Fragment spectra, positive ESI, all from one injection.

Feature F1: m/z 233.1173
84.9599 6
121.0287 16 C7H5O2+
149.0599 100 C9H9O2+ (C5H8O lost)
205.1225 52 C13H17O2+ (CO lost)
233.1174 15 precursor
Annotation: Ion formula C14H17O3+; adduct and structure open. Retention 4.6 min.

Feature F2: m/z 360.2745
100.1121 16 C6H14N+
154.1230 6 C9H16NO+
172.1336 4 C9H18NO2+
183.0658 3 C9H11O4+
200.1638 3 C11H22NO2+
274.2177 6 C18H28NO+ (CH10O4 lost)
274.2960 3
282.2432 30 C17H32NO2+ (C2H6O3 lost)
292.2263 4 C18H30NO2+ (CH8O3 lost)
306.2434 4 C19H32NO2+ (3 H2O lost)
324.2526 11 C19H34NO3+ (2 H2O lost)
336.8956 3
342.2660 29
360.2748 100 precursor
Annotation: C19H38NO5+; most likely C19H37NO5 as [M+H]+. No structure assigned. Retention 3.7 min.
Ranked candidates for C19H37NO5 [M+H]+: COCCCC(=O)CCCCCCCCCC1NC(CO)C(O)C1O, p=7%; CC1NC(CCC(O)CCCCCCCC(O)CC(=O)O)CCC1O (in silico), p=6%; CC1NC(CCCCCCC(CO)CCC(O)CC(=O)O)CCC1O, p=4%; not listed, p=83%

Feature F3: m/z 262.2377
56.0500 4 C3H6N+
57.0704 3 C4H9+
58.0656 5 C3H8N+
74.0603 9 C3H8NO+
88.0757 6 C4H10NO+
118.0865 4 C5H12NO2+
122.0813 7 C4H12NO3+
175.0280 4
214.2165 44 C13H28NO+ (CH4O2 lost)
262.2379 100 precursor
Annotation: Ion formula C14H32NO3+; adduct and structure open. Retention 4.4 min.

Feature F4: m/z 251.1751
56.9652 2
69.0336 2 C4H5O+
69.0450 11 C3H5N2+
81.0704 3 C6H9+
84.9596 8
109.0645 2 C7H9O+
109.1010 11 C8H13+
158.9279 2
186.9212 3
200.9191 3
210.9499 3
232.9276 2
234.1490 12 C14H20NO2+ (NH3 lost)
251.1753 100 precursor
Annotation: Ion formula C14H23N2O2+; adduct and structure open. Retention 2.6 min.

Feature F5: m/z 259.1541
79.0544 15 C6H7+
81.0701 13 C6H9+
93.0698 14 C7H9+
95.0855 8 C7H11+
111.1168 16 C8H15+
121.1012 63 C9H13+
135.1167 15 C10H15+
139.1120 43 C9H15O+
163.1118 34 C11H15O+ (C2H8O4 lost)
172.9412 12
181.1220 16 C11H17O2+ (C2H6O3 lost)
190.9526 7
227.1280 27 C12H19O4+ (CH4O lost)
245.1378 100 C12H21O5+ (CH2 lost)
Annotation: C13H23O5+; most likely C13H22O5 as [M+H]+. No structure assigned. Retention 4.2 min.

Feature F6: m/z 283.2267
67.0547 32 C5H7+
81.0702 49 C6H9+
83.0856 24 C6H11+
93.0699 26 C7H9+
95.0858 59 C7H11+
97.0649 25 C6H9O+
107.0854 32 C8H11+
109.1013 43 C8H13+
121.1013 64 C9H13+
135.1169 28 C10H15+
147.1169 28 C11H15+
229.1955 26 C17H25+ (3 H2O lost)
247.2055 26 C17H27O+ (2 H2O lost)
265.2162 100 C17H29O2+ (H2O lost)
Annotation: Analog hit: FA 18:2;O | [M+H]+ | delta -14.0157 | -CH2. Likely C17H30O3, observed as [M+H]+. Probably one CH2 fewer (demethylated form or lower homolog); the site is not known. The scaffold is a hypothesis. Retention 5.1 min.

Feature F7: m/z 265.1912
59.0497 12 C3H7O+
69.0451 6 C3H5N2+
87.0442 2 C4H7O2+
101.0600 10 C5H9O2+
131.0703 8
150.0916 3 C9H12NO+
167.1181 40 C9H15N2O+ (C6H10O lost)
207.0988 2
207.1485 8 C12H19N2O+ (C3H6O lost)
248.1641 5 C15H22NO2+ (NH3 lost)
265.1909 100 precursor
Annotation: Ion formula C15H25N2O2+; adduct and structure open. Retention 3.0 min.

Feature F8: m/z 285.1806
69.0451 100 C3H5N2+
97.0647 8 C6H9O+
253.1546 39 C13H21N2O3+ (CH4O lost)
285.1806 58 precursor
Annotation: Best ion formula, uncertain: C14H25N2O4+. Another ion of the same compound would help confirm this. Retention 2.2 min.

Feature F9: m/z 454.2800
83.0492 3 C5H7O+
89.0600 3
111.0440 4 C6H7O2+
210.1491 2 C12H20NO2+
262.2162 3 C17H28NO+
272.2012 13 C18H26NO+
290.2115 46 C18H28NO2+
291.2145 3
308.2219 16 C18H30NO3+
436.2688 28 C24H38NO6+ (H2O lost)
454.2799 100 precursor
Annotation: C24H40NO7+; most likely C24H39NO7 as [M+H]+. No structure assigned. Retention 3.6 min.

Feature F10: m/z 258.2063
81.0702 13 C6H9+
83.0856 14 C6H11+
95.0854 13 C7H11+
97.1013 9 C7H13+
107.0857 9 C8H11+
121.1011 7 C9H13+
140.0678 6
163.1481 24 C12H19+ (C2H9NO3 lost)
173.1328 10 C13H17+ (CH11NO3 lost)
180.1747 27 C12H22N+ (C2H6O3 lost)
181.1590 14 C12H21O+ (C2H7NO2 lost)
208.1694 8 C13H22NO+ (CH6O2 lost)
226.1803 100 C13H24NO2+ (CH4O lost)
Annotation: C14H28NO3+; most likely C14H27NO3 as [M+H]+. No structure assigned. Retention 5.1 min.
Ranked candidates for C14H27NO3 [M+H]+: COC(=O)CCCCCCCCCCCC(N)=O (in silico), p=9%; 14-amino-14-oxotetradecanoic acid, NC(=O)CCCCCCCCCCCCC(=O)O (in silico), p=3%; not listed, p=88%

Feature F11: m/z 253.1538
59.0495 6 C3H7O+
69.0450 14 C3H5N2+
83.0856 7 C6H11+
89.0596 5
103.0753 6 C5H11O2+
121.1012 3 C9H13+
235.1442 62 C13H19N2O2+ (H2O lost)
236.1477 5
253.1547 100 precursor
Annotation: Level 4: C13H21N2O3+. May be an in-source fragment of F8. Retention 2.2 min.

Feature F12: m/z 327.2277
69.0451 100 C3H5N2+
295.2010 12 C16H27N2O3+ (CH4O lost)
327.2277 80 precursor
Annotation: Precursor ion composition C17H31N2O4+; no structure assigned. Retention 3.7 min.

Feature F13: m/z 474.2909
87.0441 25 C4H7O2+
89.0598 65 C4H9O2+
103.0390 100 C4H7O3+
131.0698 8 C6H11O3+
133.0860 64 C6H13O3+
147.0650 16 C6H11O4+
157.0293 5
175.0954 6
177.1118 13 C8H17O4+
191.0910 5 C8H15O5+
235.1169 5 C10H19O6+
429.2318 16 C18H37O11+ (C2H7N lost)
474.2933 6 precursor
Annotation: C20H44NO11+; most likely C20H40O11 as [M+NH4]+. No structure assigned. Retention 2.7 min.
Ranked candidates for C20H40O11 [M+NH4]+: CCOC(=O)COCCOCCOCCOCCOCCOCCOCCOCCO (in silico), p=19%; not listed, p=81%

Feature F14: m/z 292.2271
81.0700 2 C6H9+
84.9598 5
93.0700 2 C7H9+
95.0854 2 C7H11+
107.0854 1 C8H11+
131.0855 2 C10H11+
232.2070 1 C16H26N+ (C2H4O2 lost)
246.2215 2 C17H28N+ (CH2O2 lost)
260.2010 21 C17H26NO+ (CH4O lost)
269.0560 3
274.1876 2
274.2158 12 C18H28NO+ (H2O lost)
275.1642 2
292.2268 100 precursor
Annotation: C18H30NO2+; most likely C18H29NO2 as [M+H]+. No structure assigned. Retention 4.5 min.

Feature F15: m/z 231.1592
67.0546 15 C5H7+
69.0702 28 C5H9+
81.0701 26 C6H9+
83.0857 36 C6H11+
93.0699 23 C7H9+
95.0855 20 C7H11+
97.0648 18 C6H9O+
107.0856 22 C8H11+
111.0804 15 C7H11O+
121.1012 14 C9H13+
149.1326 100 C11H17+ (CH6O4 lost)
159.1171 18 C12H15+ (H8O4 lost)
167.1432 44 C11H19O+ (CH2O2 + H2O lost)
231.1590 36 precursor
Annotation: C12H23O4+; most likely C12H22O4 as [M+H]+. No structure assigned. Likely class: Fatty Acyls. Retention 4.5 min.
Ranked candidates for C12H22O4 [M+H]+: Dodecanedioic acid, O=C(O)CCCCCCCCCCC(=O)O, p=39%; not listed, p=61%

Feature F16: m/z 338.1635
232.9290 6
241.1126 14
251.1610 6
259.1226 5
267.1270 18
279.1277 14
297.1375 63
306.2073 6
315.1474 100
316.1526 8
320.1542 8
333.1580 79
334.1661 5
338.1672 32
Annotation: Unknown. Retention 5.2 min.

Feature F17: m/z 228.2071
57.0704 7 C4H9+
72.0811 100 C4H10N+
81.0700 29 C6H9+
85.0647 8 C5H9O+
156.1380 76 C9H18NO+ (C3H8N2 lost)
181.9509 9
183.1492 32 C10H19N2O+ (C2H7N lost)
Annotation: Ion formula C12H26N3O+; adduct and structure open. Retention 3.4 min.

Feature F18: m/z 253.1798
67.0545 53 C5H7+
69.0702 60 C5H9+
81.0700 62 C6H9+
91.0543 43 C7H7+
93.0699 88 C7H9+
95.0855 82 C7H11+
97.1011 41 C7H13+
107.0857 54 C8H11+
109.1012 43 C8H13+
119.0856 51 C9H11+
121.1011 67 C9H13+
133.1011 100 C10H13+
137.0961 41 C9H13O+
189.1639 64 C14H21+ (CH2O2 + H2O lost)
Annotation: Ion formula C15H25O3+; adduct and structure open. Retention 4.4 min.

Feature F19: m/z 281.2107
57.0704 38 C4H9+
67.0546 43 C5H7+
69.0703 60 C5H9+
81.0700 82 C6H9+
83.0858 44 C6H11+
93.0701 55 C7H9+
95.0854 100 C7H11+
97.1012 36 C7H13+
107.0857 38 C8H11+
109.1014 56 C8H13+
119.0854 31 C9H11+
121.1010 45 C9H13+
263.2007 56 C17H27O2+ (H2O lost)
281.2102 76 precursor
Annotation: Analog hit: FA 18:3;O | [M+H]+ | delta -14.0157 | -CH2. So [M+H]+ of C17H28O3. Probably one CH2 fewer (demethylated form or lower homolog); the site is not known. Treat the relationship as a lead only. Retention 5.3 min.

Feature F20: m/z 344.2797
57.0340 3 C3H5O+
59.8916 2
67.0545 3 C5H7+
69.0339 3 C4H5O+
81.0338 5 C5H5O+
81.0700 3 C6H9+
84.9598 5
137.0248 3
159.0650 21 C7H11O4+
164.1425 3 C11H18N+
242.1766 4
308.2578 36 C19H34NO2+ (2 H2O lost)
326.2685 46 C19H36NO3+ (H2O lost)
344.2795 100 precursor
Annotation: Ion formula C19H38NO4+; adduct and structure open. Retention 4.0 min.

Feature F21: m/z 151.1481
67.0546 21 C5H7+ (C6H12 lost)
69.0702 5 C5H9+ (C6H10 lost)
81.0701 56 C6H9+ (C5H10 lost)
87.0042 13
88.0044 5
95.0856 100 C7H11+ (C4H8 lost)
96.0889 4
109.1012 44 C8H13+ (C3H6 lost)
110.0200 5
111.0202 6
128.0193 5
151.1483 16 precursor
Annotation: Ion formula C11H19+; adduct and structure open. Retention 4.7 min.

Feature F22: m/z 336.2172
69.0451 8
81.9186 3
84.9596 6
85.8819 3
125.0956 3 C8H13O+
214.1701 3
276.1965 16 C17H26NO2+ (C2H4O2 lost)
304.1899 30 C18H26NO3+ (CH4O lost)
318.2073 13 C19H28NO3+ (H2O lost)
318.2430 5
319.2374 4
336.2167 100 precursor
Annotation: Ion formula C19H30NO4+; adduct and structure open. Retention 3.9 min.

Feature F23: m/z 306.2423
167.9934 5
260.2375 2 C18H30N+ (CH2O2 lost)
288.1982 1
288.2317 35 C19H30NO+ (H2O lost)
289.2344 3
306.2420 100 precursor
Annotation: Ion formula C19H32NO2+; adduct and structure open. Retention 4.5 min.

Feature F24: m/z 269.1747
69.0451 14
81.0701 17 C6H9+
83.0493 14 C5H7O+
95.0856 28 C7H11+
97.0649 15 C6H9O+
107.0855 15 C8H11+
113.0598 13 C6H9O2+
121.1012 22 C9H13+
125.0598 21 C7H9O2+
163.1486 16 C12H19+
181.1587 100 C12H21O+ (C3H4O3 lost)
223.1692 13 C14H23O2+ (CH2O2 lost)
251.1642 46 C15H23O3+ (H2O lost)
269.1747 45 precursor
Annotation: Ion formula C15H25O4+; adduct and structure open. Retention 4.5 min.

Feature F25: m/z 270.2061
58.0657 7 C3H8N+
78.9086 4
84.9599 8
95.0856 6 C7H11+
107.1420 5
109.1012 6 C8H13+
154.1229 35 C9H16NO+
172.1332 94 C9H18NO2+ (C6H10O lost)
183.0620 5
212.1646 6 C12H22NO2+ (C3H6O lost)
251.2118 4
270.2067 100 precursor
Annotation: C15H28NO3+; most likely C15H27NO3 as [M+H]+. No structure assigned. Retention 2.7 min.

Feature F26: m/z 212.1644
67.0546 22 C5H7+
69.0702 39 C5H9+
81.0700 34 C6H9+
83.0857 50 C6H11+
88.9527 25
93.0699 33 C7H9+
95.0855 17 C7H11+
97.0649 19 C6H9O+
107.0855 27 C8H11+
121.1012 18 C9H13+ (C3H9NO2 lost)
149.1325 68 C11H17+ (CH5NO2 lost)
166.1591 100 C11H20N+ (CH2O2 lost)
167.1430 23 C11H19O+ (CH3NO lost)
212.1645 95 precursor
Annotation: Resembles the [M+H-H2O]+ spectrum of Dodecanedioic acid (O=C(O)CCCCCCCCCCC(=O)O, m/z 213.1485); the precursor differs by +HN -O. That gives C12H22NO2+. The scaffold is a hypothesis. Retention 3.9 min.

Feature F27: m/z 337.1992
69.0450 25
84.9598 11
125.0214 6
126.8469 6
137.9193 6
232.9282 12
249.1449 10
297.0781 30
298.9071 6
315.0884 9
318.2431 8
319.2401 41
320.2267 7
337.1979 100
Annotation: No confident match or formula. Retention 4.5 min.

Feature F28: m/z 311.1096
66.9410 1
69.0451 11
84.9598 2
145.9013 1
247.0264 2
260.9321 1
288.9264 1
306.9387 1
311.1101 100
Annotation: Not annotated. Retention 3.0 min.

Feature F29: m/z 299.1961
69.0451 100 C3H5N2+
267.1711 8 C14H23N2O3+ (CH4O lost)
281.1861 25 C15H25N2O3+ (H2O lost)
299.1964 66 precursor
Annotation: Level 4: C15H26N2O4 | [M+H]+. Retention 2.9 min.

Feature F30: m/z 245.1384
67.0546 11 C5H7+
69.0704 9 C5H9+
79.0544 28 C6H7+
81.0700 22 C6H9+
93.0698 14 C7H9+
95.0856 11 C7H11+
119.0855 9 C9H11+
121.1012 100 C9H13+
135.1168 25 C10H15+
139.1117 65 C9H15O+
145.1013 23 C11H13+
163.1122 57 C11H15O+ (CH6O4 lost)
227.1279 35 C12H19O4+ (H2O lost)
245.1369 91 precursor
Annotation: Ion formula C12H21O5+; adduct and structure open. Retention 4.2 min.

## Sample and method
Mass spectrometer: Q Exactive
Study design: Mouse serum metabolomics comparing sleep-deprived mice with controls. Serum was collected at necropsy and analysed by untargeted LC-MS/MS in positive mode.
Run type: blank
Method: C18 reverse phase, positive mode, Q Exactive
Title: ONR Primary - plasma
Accession: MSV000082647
